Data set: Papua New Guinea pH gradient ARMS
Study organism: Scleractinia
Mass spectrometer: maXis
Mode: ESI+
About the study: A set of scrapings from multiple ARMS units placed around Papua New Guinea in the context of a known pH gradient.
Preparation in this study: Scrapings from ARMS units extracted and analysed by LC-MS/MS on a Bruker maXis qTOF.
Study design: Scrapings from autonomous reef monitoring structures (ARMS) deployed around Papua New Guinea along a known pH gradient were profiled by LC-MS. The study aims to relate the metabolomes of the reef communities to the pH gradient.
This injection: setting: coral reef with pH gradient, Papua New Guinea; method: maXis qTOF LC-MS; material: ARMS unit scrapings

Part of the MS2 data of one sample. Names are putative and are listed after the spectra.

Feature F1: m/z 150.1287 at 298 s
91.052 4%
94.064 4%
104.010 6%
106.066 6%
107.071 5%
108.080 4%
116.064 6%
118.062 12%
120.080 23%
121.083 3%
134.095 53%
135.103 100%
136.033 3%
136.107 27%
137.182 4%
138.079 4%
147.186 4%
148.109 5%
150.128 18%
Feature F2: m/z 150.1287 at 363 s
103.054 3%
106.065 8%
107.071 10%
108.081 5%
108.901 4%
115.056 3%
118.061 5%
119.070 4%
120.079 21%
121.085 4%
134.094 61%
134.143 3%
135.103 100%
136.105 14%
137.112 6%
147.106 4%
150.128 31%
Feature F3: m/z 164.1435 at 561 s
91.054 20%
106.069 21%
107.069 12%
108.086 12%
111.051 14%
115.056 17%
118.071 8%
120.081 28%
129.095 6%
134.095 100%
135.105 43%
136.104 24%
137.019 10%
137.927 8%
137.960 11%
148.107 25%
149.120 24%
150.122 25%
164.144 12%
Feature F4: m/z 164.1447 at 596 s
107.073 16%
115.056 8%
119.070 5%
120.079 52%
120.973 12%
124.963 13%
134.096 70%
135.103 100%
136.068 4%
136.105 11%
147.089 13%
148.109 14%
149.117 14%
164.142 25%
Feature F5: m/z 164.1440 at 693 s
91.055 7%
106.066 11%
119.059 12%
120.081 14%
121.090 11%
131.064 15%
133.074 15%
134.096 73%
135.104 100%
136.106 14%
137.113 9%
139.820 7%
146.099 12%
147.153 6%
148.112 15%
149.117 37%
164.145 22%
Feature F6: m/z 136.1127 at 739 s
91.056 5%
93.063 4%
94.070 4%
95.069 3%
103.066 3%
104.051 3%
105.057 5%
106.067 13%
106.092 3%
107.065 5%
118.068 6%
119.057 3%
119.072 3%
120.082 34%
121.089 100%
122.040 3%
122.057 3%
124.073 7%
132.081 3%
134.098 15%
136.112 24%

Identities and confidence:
F1 (150.1287): Composition C10H16N+; not identified further. Likely class: Pyridines and derivatives.
Peak assignments: 150.128 precursor | 134.095 C9H12N+ | 120.080 C8H10N+ | 108.080 C7H10N+ | 106.066 C7H8N+ | 94.064 C6H8N+ | 91.052 C7H7+
F2 (150.1287): Composition C10H16N+; not identified further. Likely class: Pyridines and derivatives.
Peak assignments: 150.128 precursor | 134.094 C9H12N+ | 120.079 C8H10N+ | 108.081 C7H10N+ | 106.065 C7H8N+
F3 (164.1435): Likely formula C11H17N ([M+H]+, ion C11H18N+). Confidence 0.96.
Candidates for C11H17N [M+H]+, with the chance of each: 2-tert-butyl-6-ethylpyridine, CCc1cccc(C(C)(C)C)n1: 0.36 | none of these: 0.64
Peak assignments: 164.144 precursor | 134.095 C9H12N+ | 120.081 C8H10N+ | 91.054 C7H7+
F4 (164.1447): Likely formula C11H17N ([M+H]+, ion C11H18N+). Confidence 0.96.
Peak assignments: 164.142 precursor | 134.096 C9H12N+ | 120.079 C8H10N+
F5 (164.1440): Likely formula C11H17N ([M+H]+, ion C11H18N+). Likely class: Pyridines and derivatives. Confidence 0.97.
Peak assignments: 148.112 C10H14N+ | 134.096 C9H12N+ | 120.081 C8H10N+ | 106.066 C7H8N+ | 91.055 C7H7+
F6 (136.1127): Composition C9H14N+; not identified further. Likely class: Pyridines and derivatives. Confidence 1.00.
Peak assignments: 136.112 precursor | 120.082 C8H10N+
